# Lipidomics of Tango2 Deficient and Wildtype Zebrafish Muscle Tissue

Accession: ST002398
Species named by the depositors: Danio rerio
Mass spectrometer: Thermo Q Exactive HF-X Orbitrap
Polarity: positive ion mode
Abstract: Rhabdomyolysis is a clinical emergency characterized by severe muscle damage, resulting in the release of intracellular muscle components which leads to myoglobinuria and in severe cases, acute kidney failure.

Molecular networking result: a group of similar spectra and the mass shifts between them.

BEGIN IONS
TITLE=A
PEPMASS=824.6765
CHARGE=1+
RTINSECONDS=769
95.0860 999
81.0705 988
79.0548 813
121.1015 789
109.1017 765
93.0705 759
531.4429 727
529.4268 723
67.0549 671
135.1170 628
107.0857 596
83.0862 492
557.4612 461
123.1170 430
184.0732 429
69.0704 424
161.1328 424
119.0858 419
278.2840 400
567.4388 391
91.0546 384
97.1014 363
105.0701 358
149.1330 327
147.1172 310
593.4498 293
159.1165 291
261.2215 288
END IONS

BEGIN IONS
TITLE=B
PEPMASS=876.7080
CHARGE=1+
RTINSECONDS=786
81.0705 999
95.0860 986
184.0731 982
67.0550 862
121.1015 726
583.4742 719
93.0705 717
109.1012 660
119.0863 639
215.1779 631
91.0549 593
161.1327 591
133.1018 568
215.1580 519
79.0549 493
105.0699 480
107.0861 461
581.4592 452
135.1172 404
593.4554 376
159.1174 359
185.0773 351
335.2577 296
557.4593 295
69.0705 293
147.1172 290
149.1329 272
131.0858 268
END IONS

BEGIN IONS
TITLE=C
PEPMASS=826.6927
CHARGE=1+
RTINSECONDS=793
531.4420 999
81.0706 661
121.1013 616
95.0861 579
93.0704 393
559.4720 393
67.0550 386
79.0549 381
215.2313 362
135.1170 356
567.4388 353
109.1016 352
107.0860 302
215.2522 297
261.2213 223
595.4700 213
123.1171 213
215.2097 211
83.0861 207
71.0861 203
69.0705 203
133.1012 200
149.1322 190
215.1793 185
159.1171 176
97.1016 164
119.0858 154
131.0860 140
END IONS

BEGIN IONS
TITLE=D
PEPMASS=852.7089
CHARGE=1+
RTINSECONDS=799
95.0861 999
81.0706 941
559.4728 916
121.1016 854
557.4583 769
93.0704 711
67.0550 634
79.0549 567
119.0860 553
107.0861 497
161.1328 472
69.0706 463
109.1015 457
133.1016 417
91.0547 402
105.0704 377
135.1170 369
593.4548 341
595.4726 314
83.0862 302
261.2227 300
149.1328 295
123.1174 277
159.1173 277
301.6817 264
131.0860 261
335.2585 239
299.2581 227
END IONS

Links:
D vs A: delta m/z 28.0325, +C2H4
D vs C: delta m/z 26.0162, +C2H2
B vs A: delta m/z 52.0316, +C4H4

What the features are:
D: Level 3: TG 51:7 | C54H90O6 | [M+NH4]+.
A: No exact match. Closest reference: TG 52:7 ([M+NH4]+ 866.7232), shifted by -42.0470 (-C3H6). (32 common, 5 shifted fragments) That gives C52H86O6 ([M+NH4]+). Reads as C3H6 fewer (shorter chain). The formula is firmer than the structure.
C: Likely formula C52H88O6 ([M+NH4]+, ion C52H92NO6+). Likely class: Glycerolipids.
B: Level 3: TG 53:9 | C56H90O6 | [M+NH4]+.
